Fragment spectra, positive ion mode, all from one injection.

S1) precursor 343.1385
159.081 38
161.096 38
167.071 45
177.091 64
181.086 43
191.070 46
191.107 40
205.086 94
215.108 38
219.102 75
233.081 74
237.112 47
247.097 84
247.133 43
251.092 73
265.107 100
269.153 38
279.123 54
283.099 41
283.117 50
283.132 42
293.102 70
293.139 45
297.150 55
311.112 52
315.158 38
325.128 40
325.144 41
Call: C16H23O8+; most likely C16H22O8 as [M+H]+. No structure assigned. (p = 0.93). Elutes at 14.4 min.
Annotated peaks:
  m/z 159.081 C11H11O+ (C5H12O7 lost)
  m/z 161.096 C11H13O+ (C5H10O7 lost)
  m/z 167.071 C9H11O3+ (C7H12O5 lost)
  m/z 177.091 C11H13O2+ (C5H10O6 lost)
  m/z 181.086 C10H13O3+ (C6H10O5 lost)
  m/z 191.070 C11H11O3+ (C5H12O5 lost)
  m/z 191.107 C12H15O2+ (C4H8O6 lost)
  m/z 205.086 C12H13O3+ (C4H10O5 lost)
  m/z 215.108 C14H15O2+ (C2H8O6 lost)
  m/z 219.102 C13H15O3+ (C3H8O5 lost)
  m/z 233.081 C13H13O4+ (C3H10O4 lost)
  m/z 237.112 C13H17O4+ (C3H6O4 lost)
  m/z 247.097 C14H15O4+ (C2H8O4 lost)
  m/z 247.133 C15H19O3+ (CH4O5 lost)
  m/z 251.092 C13H15O5+ (C3H8O3 lost)
  m/z 265.107 C14H17O5+ (C2H6O3 lost)
  m/z 279.123 C15H19O5+ (CH2O2 + H2O lost)
  m/z 283.117 C14H19O6+ (C2H4O2 lost)
  m/z 293.102 C15H17O6+ (CH6O2 lost)
  m/z 311.112 C15H19O7+ (CH4O lost)
  m/z 325.128 C16H21O7+ (H2O lost)

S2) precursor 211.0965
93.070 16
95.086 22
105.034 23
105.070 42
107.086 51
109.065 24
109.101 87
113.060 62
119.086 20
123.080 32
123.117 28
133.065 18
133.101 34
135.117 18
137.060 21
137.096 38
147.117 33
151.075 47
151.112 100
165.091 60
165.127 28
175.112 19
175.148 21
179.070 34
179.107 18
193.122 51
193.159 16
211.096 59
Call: Composition C11H15O4+; not identified further. (p = 1.00). Elutes at 14.5 min.
Annotated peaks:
  m/z 93.070 C7H9+ (C4H6O4 lost)
  m/z 95.086 C7H11+ (C4H4O4 lost)
  m/z 105.034 C7H5O+ (C4H10O3 lost)
  m/z 105.070 C8H9+ (C3H6O4 lost)
  m/z 107.086 C8H11+ (C3H4O4 lost)
  m/z 109.065 C7H9O+ (C4H6O3 lost)
  m/z 109.101 C8H13+ (C3H2O4 lost)
  m/z 113.060 C6H9O2+ (C5H6O2 lost)
  m/z 119.086 C9H11+ (C2H4O4 lost)
  m/z 123.080 C8H11O+ (C3H4O3 lost)
  m/z 123.117 C9H15+ (C2O4 lost)
  m/z 133.065 C9H9O+ (C2H6O3 lost)
  m/z 133.101 C10H13+ (CH2O4 lost)
  m/z 137.060 C8H9O2+ (C3H6O2 lost)
  m/z 137.096 C9H13O+ (C2H2O3 lost)
  m/z 151.075 C9H11O2+ (C2H4O2 lost)
  m/z 165.091 C10H13O2+ (CH2O2 lost)
  m/z 179.070 C10H11O3+ (CH4O lost)
  m/z 211.096 precursor

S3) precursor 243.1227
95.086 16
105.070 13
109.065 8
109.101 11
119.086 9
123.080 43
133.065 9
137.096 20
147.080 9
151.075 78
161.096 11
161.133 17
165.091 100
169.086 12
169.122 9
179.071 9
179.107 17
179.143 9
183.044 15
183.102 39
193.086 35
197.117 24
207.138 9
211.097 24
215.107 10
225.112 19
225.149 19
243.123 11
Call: C12H19O5+; most likely C12H18O5 as [M+H]+. No structure assigned. (p = 0.86). Elutes at 14.5 min.
Annotated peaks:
  m/z 95.086 C7H11+ (C5H8O5 lost)
  m/z 105.070 C8H9+ (C4H10O5 lost)
  m/z 109.065 C7H9O+ (C5H10O4 lost)
  m/z 109.101 C8H13+ (C4H6O5 lost)
  m/z 119.086 C9H11+ (C3H8O5 lost)
  m/z 123.080 C8H11O+ (C4H8O4 lost)
  m/z 133.065 C9H9O+ (C3H10O4 lost)
  m/z 137.096 C9H13O+ (C3H6O4 lost)
  m/z 147.080 C10H11O+ (C2H8O4 lost)
  m/z 151.075 C9H11O2+ (C3H8O3 lost)
  m/z 161.096 C11H13O+ (CH6O4 lost)
  m/z 165.091 C10H13O2+ (C2H6O3 lost)
  m/z 169.086 C9H13O3+ (C3H6O2 lost)
  m/z 169.122 C10H17O2+ (C2H2O3 lost)
  m/z 179.071 C10H11O3+ (C2H8O2 lost)
  m/z 179.107 C11H15O2+ (CH2O2 + H2O lost)
  m/z 183.102 C10H15O3+ (C2H4O2 lost)
  m/z 193.086 C11H13O3+ (CH6O2 lost)
  m/z 197.117 C11H17O3+ (CH2O2 lost)
  m/z 211.097 C11H15O4+ (CH4O lost)
  m/z 225.112 C12H17O4+ (H2O lost)
  m/z 243.123 precursor

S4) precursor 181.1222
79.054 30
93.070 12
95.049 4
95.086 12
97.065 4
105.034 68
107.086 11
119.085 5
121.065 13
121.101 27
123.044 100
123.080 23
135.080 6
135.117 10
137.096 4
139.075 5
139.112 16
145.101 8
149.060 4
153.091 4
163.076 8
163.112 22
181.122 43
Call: Composition C11H17O2+; not identified further. (p = 1.00). Elutes at 14.5 min.
Annotated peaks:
  m/z 79.054 C6H7+ (C5H10O2 lost)
  m/z 93.070 C7H9+ (C4H8O2 lost)
  m/z 95.049 C6H7O+ (C5H10O lost)
  m/z 95.086 C7H11+ (C4H6O2 lost)
  m/z 97.065 C6H9O+ (C5H8O lost)
  m/z 107.086 C8H11+ (C3H6O2 lost)
  m/z 119.085 C9H11+ (C2H6O2 lost)
  m/z 121.065 C8H9O+ (C3H8O lost)
  m/z 121.101 C9H13+ (C2H4O2 lost)
  m/z 123.044 C7H7O2+ (C4H10 lost)
  m/z 123.080 C8H11O+ (C3H6O lost)
  m/z 135.080 C9H11O+ (C2H6O lost)
  m/z 135.117 C10H15+ (CH2O2 lost)
  m/z 137.096 C9H13O+ (C2H4O lost)
  m/z 139.075 C8H11O2+ (C3H6 lost)
  m/z 139.112 C9H15O+ (C2H2O lost)
  m/z 145.101 C11H13+ (2 H2O lost)
  m/z 153.091 C9H13O2+ (C2H4 lost)
  m/z 163.112 C11H15O+ (H2O lost)
  m/z 181.122 precursor

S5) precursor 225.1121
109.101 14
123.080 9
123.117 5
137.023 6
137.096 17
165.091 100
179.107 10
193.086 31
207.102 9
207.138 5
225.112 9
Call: Composition C12H17O4+; not identified further. (p = 1.00). Elutes at 14.5 min.
Annotated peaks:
  m/z 109.101 C8H13+ (C4H4O4 lost)
  m/z 123.080 C8H11O+ (C4H6O3 lost)
  m/z 123.117 C9H15+ (C3H2O4 lost)
  m/z 137.023 C7H5O3+ (C5H12O lost)
  m/z 137.096 C9H13O+ (C3H4O3 lost)
  m/z 165.091 C10H13O2+ (C2H4O2 lost)
  m/z 179.107 C11H15O2+ (CH2O2 lost)
  m/z 193.086 C11H13O3+ (CH4O lost)
  m/z 207.102 C12H15O3+ (H2O lost)
  m/z 225.112 precursor

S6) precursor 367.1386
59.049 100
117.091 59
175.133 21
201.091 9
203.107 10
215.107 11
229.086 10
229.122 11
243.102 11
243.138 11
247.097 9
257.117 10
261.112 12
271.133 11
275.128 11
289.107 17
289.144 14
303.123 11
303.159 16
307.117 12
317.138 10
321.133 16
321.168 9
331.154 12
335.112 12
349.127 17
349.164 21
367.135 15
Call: Composition C18H23O8+; not identified further. (p = 0.99). Elutes at 14.5 min.
Annotated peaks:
  m/z 59.049 C3H7O+
  m/z 117.091 C6H13O2+
  m/z 201.091 C13H13O2+ (C5H10O6 lost)
  m/z 203.107 C13H15O2+ (C5H8O6 lost)
  m/z 215.107 C14H15O2+ (C4H8O6 lost)
  m/z 229.086 C14H13O3+ (C4H10O5 lost)
  m/z 229.122 C15H17O2+ (C3H6O6 lost)
  m/z 243.102 C15H15O3+ (C3H8O5 lost)
  m/z 243.138 C16H19O2+ (C2H4O6 lost)
  m/z 247.097 C14H15O4+ (C4H8O4 lost)
  m/z 257.117 C16H17O3+ (C2H6O5 lost)
  m/z 261.112 C15H17O4+ (C3H6O4 lost)
  m/z 271.133 C17H19O3+ (CH4O5 lost)
  m/z 275.128 C16H19O4+ (C2H4O4 lost)
  m/z 289.107 C16H17O5+ (C2H6O3 lost)
  m/z 289.144 C17H21O4+ (CH2O4 lost)
  m/z 303.123 C17H19O5+ (CH2O2 + H2O lost)
  m/z 307.117 C16H19O6+ (C2H4O2 lost)
  m/z 321.133 C17H21O6+ (CH2O2 lost)
  m/z 367.135 precursor

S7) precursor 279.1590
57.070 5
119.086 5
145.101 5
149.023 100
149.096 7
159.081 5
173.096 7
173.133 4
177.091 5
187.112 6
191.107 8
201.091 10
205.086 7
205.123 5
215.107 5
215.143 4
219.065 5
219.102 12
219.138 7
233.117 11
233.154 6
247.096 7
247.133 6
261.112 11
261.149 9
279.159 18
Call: C16H23O4+; most likely C16H22O4 as [M+H]+. No structure assigned. (p = 0.98). Elutes at 14.5 min.
Annotated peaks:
  m/z 57.070 C4H9+
  m/z 119.086 C9H11+ (C7H12O4 lost)
  m/z 145.101 C11H13+ (C5H10O4 lost)
  m/z 149.023 C8H5O3+ (C8H18O lost)
  m/z 149.096 C10H13O+ (C6H10O3 lost)
  m/z 159.081 C11H11O+ (C5H12O3 lost)
  m/z 173.096 C12H13O+ (C4H10O3 lost)
  m/z 173.133 C13H17+ (C3H6O4 lost)
  m/z 177.091 C11H13O2+ (C5H10O2 lost)
  m/z 187.112 C13H15O+ (C3H8O3 lost)
  m/z 191.107 C12H15O2+ (C4H8O2 lost)
  m/z 201.091 C13H13O2+ (C3H10O2 lost)
  m/z 205.086 C12H13O3+ (C4H10O lost)
  m/z 205.123 C13H17O2+ (C3H6O2 lost)
  m/z 215.107 C14H15O2+ (C2H8O2 lost)
  m/z 215.143 C15H19O+ (CH2O2 + H2O lost)
  m/z 219.102 C13H15O3+ (C3H8O lost)
  m/z 219.138 C14H19O2+ (C2H4O2 lost)
  m/z 233.117 C14H17O3+ (C2H6O lost)
  m/z 233.154 C15H21O2+ (CH2O2 lost)
  m/z 247.133 C15H19O3+ (CH4O lost)
  m/z 261.149 C16H21O3+ (H2O lost)
  m/z 279.159 precursor

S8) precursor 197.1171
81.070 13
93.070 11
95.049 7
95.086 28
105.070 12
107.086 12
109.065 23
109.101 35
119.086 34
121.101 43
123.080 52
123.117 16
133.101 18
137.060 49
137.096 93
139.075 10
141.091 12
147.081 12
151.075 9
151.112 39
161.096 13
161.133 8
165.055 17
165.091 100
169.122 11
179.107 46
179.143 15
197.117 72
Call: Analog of Methyl jasmonate (CCC=CCC1C(=O)CCC1CC(=O)OC); mass difference -28.0313, -C2H4. Likely C11H16O3, observed as [M+H]+. Treat the relationship as a lead only. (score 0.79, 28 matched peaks) May be an in-source fragment of S3. Elutes at 14.5 min.
Annotated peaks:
  m/z 81.070 C6H9+ (C5H8O3 lost)
  m/z 93.070 C7H9+ (C4H8O3 lost)
  m/z 95.049 C6H7O+ (C5H10O2 lost)
  m/z 95.086 C7H11+ (C4H6O3 lost)
  m/z 105.070 C8H9+ (C3H8O3 lost)
  m/z 107.086 C8H11+ (C3H6O3 lost)
  m/z 109.065 C7H9O+ (C4H8O2 lost)
  m/z 109.101 C8H13+ (C3H4O3 lost)
  m/z 119.086 C9H11+ (C2H6O3 lost)
  m/z 121.101 C9H13+ (C2H4O3 lost)
  m/z 123.080 C8H11O+ (C3H6O2 lost)
  m/z 123.117 C9H15+ (C2H2O3 lost)
  m/z 133.101 C10H13+ (CH2O2 + H2O lost)
  m/z 137.060 C8H9O2+ (C3H8O lost)
  m/z 137.096 C9H13O+ (C2H4O2 lost)
  m/z 147.081 C10H11O+ (CH6O2 lost)
  m/z 151.075 C9H11O2+ (C2H6O lost)
  m/z 151.112 C10H15O+ (CH2O2 lost)
  m/z 161.096 C11H13O+ (2 H2O lost)
  m/z 165.091 C10H13O2+ (CH4O lost)
  m/z 179.107 C11H15O2+ (H2O lost)
  m/z 197.117 precursor

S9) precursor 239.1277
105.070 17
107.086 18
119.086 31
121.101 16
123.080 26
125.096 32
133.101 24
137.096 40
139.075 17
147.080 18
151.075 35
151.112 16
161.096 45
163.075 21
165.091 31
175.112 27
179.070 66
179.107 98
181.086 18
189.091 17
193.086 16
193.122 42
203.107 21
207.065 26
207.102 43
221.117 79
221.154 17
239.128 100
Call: Composition C13H19O4+; not identified further. (p = 1.00). Elutes at 14.5 min.
Annotated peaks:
  m/z 105.070 C8H9+ (C5H10O4 lost)
  m/z 107.086 C8H11+ (C5H8O4 lost)
  m/z 119.086 C9H11+ (C4H8O4 lost)
  m/z 121.101 C9H13+ (C4H6O4 lost)
  m/z 123.080 C8H11O+ (C5H8O3 lost)
  m/z 125.096 C8H13O+ (C5H6O3 lost)
  m/z 133.101 C10H13+ (C3H6O4 lost)
  m/z 137.096 C9H13O+ (C4H6O3 lost)
  m/z 139.075 C8H11O2+ (C5H8O2 lost)
  m/z 147.080 C10H11O+ (C3H8O3 lost)
  m/z 151.075 C9H11O2+ (C4H8O2 lost)
  m/z 151.112 C10H15O+ (C3H4O3 lost)
  m/z 161.096 C11H13O+ (C2H6O3 lost)
  m/z 163.075 C10H11O2+ (C3H8O2 lost)
  m/z 165.091 C10H13O2+ (C3H6O2 lost)
  m/z 175.112 C12H15O+ (CH2O2 + H2O lost)
  m/z 179.070 C10H11O3+ (C3H8O lost)
  m/z 179.107 C11H15O2+ (C2H4O2 lost)
  m/z 181.086 C10H13O3+ (C3H6O lost)
  m/z 189.091 C12H13O2+ (CH6O2 lost)
  m/z 193.086 C11H13O3+ (C2H6O lost)
  m/z 193.122 C12H17O2+ (CH2O2 lost)
  m/z 203.107 C13H15O2+ (2 H2O lost)
  m/z 207.102 C12H15O3+ (CH4O lost)
  m/z 221.117 C13H17O3+ (H2O lost)
  m/z 239.128 precursor

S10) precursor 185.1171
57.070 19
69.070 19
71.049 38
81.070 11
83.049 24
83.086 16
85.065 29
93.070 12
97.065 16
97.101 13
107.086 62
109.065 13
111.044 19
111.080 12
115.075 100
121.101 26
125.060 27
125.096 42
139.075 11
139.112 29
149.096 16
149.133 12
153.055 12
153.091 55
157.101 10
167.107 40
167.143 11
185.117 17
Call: C10H17O3+; most likely C10H16O3 as [M+H]+. No structure assigned. (p = 0.88). Elutes at 14.5 min.
Annotated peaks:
  m/z 57.070 C4H9+ (C6H8O3 lost)
  m/z 69.070 C5H9+ (C5H8O3 lost)
  m/z 71.049 C4H7O+ (C6H10O2 lost)
  m/z 81.070 C6H9+ (C4H8O3 lost)
  m/z 83.049 C5H7O+ (C5H10O2 lost)
  m/z 83.086 C6H11+ (C4H6O3 lost)
  m/z 85.065 C5H9O+ (C5H8O2 lost)
  m/z 93.070 C7H9+ (C3H8O3 lost)
  m/z 97.065 C6H9O+ (C4H8O2 lost)
  m/z 97.101 C7H13+ (C3H4O3 lost)
  m/z 107.086 C8H11+ (C2H6O3 lost)
  m/z 109.065 C7H9O+ (C3H8O2 lost)
  m/z 111.044 C6H7O2+ (C4H10O lost)
  m/z 111.080 C7H11O+ (C3H6O2 lost)
  m/z 115.075 C6H11O2+ (C4H6O lost)
  m/z 121.101 C9H13+ (CH2O2 + H2O lost)
  m/z 125.060 C7H9O2+ (C3H8O lost)
  m/z 125.096 C8H13O+ (C2H4O2 lost)
  m/z 139.075 C8H11O2+ (C2H6O lost)
  m/z 139.112 C9H15O+ (CH2O2 lost)
  m/z 149.096 C10H13O+ (2 H2O lost)
  m/z 153.091 C9H13O2+ (CH4O lost)
  m/z 167.107 C10H15O2+ (H2O lost)
  m/z 185.117 precursor

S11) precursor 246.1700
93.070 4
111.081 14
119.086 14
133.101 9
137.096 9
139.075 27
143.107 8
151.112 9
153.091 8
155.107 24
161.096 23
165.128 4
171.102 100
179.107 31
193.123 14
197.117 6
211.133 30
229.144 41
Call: Composition C12H24NO4+; not identified further. (p = 1.00). Elutes at 14.5 min.
Annotated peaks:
  m/z 93.070 C7H9+ (C5H15NO4 lost)
  m/z 111.081 C7H11O+ (C5H13NO3 lost)
  m/z 119.086 C9H11+ (C3H13NO4 lost)
  m/z 133.101 C10H13+ (C2H11NO4 lost)
  m/z 137.096 C9H13O+ (C3H11NO3 lost)
  m/z 143.107 C8H15O2+ (C4H9NO2 lost)
  m/z 151.112 C10H15O+ (C2H9NO3 lost)
  m/z 153.091 C9H13O2+ (C3H11NO2 lost)
  m/z 155.107 C9H15O2+ (C3H9NO2 lost)
  m/z 161.096 C11H13O+ (CH11NO3 lost)
  m/z 165.128 C11H17O+ (CH7NO3 lost)
  m/z 171.102 C9H15O3+ (C3H9NO lost)
  m/z 179.107 C11H15O2+ (CH9NO2 lost)
  m/z 193.123 C12H17O2+ (2 H2O + NH3 lost)
  m/z 197.117 C11H17O3+ (CH7NO lost)
  m/z 211.133 C12H19O3+ (H2O + NH3 lost)
  m/z 229.144 C12H21O4+ (NH3 lost)

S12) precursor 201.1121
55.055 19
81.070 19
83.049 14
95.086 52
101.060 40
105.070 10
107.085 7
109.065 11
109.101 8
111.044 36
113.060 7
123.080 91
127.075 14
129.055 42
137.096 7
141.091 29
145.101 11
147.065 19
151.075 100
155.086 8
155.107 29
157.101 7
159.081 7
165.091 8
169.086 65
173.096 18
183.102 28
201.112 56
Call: Composition C10H17O4+; not identified further. (p = 1.00). Elutes at 14.5 min.
Annotated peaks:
  m/z 55.055 C4H7+ (C6H10O4 lost)
  m/z 81.070 C6H9+ (C4H8O4 lost)
  m/z 83.049 C5H7O+ (C5H10O3 lost)
  m/z 95.086 C7H11+ (C3H6O4 lost)
  m/z 101.060 C5H9O2+ (C5H8O2 lost)
  m/z 105.070 C8H9+ (C2H8O4 lost)
  m/z 107.085 C8H11+ (C2H6O4 lost)
  m/z 109.065 C7H9O+ (C3H8O3 lost)
  m/z 109.101 C8H13+ (C2H4O4 lost)
  m/z 111.044 C6H7O2+ (C4H10O2 lost)
  m/z 113.060 C6H9O2+ (C4H8O2 lost)
  m/z 123.080 C8H11O+ (C2H6O3 lost)
  m/z 127.075 C7H11O2+ (C3H6O2 lost)
  m/z 129.055 C6H9O3+ (C4H8O lost)
  m/z 137.096 C9H13O+ (CH2O2 + H2O lost)
  m/z 141.091 C8H13O2+ (C2H4O2 lost)
  m/z 147.065 C6H11O4+ (C4H6 lost)
  m/z 151.075 C9H11O2+ (CH6O2 lost)
  m/z 155.107 C9H15O2+ (CH2O2 lost)
  m/z 165.091 C10H13O2+ (2 H2O lost)
  m/z 169.086 C9H13O3+ (CH4O lost)
  m/z 183.102 C10H15O3+ (H2O lost)
  m/z 201.112 precursor

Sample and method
Listed for the study as a whole: Synechococcus, environmental samples
Mass spectrometer: Q Exactive HF
Preparation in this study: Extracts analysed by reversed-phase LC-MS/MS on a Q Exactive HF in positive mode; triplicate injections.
Method: positive mode LC-MS/MS, Q Exactive HF
Study: DOM Interlab-LCMS 2021 - Lab24
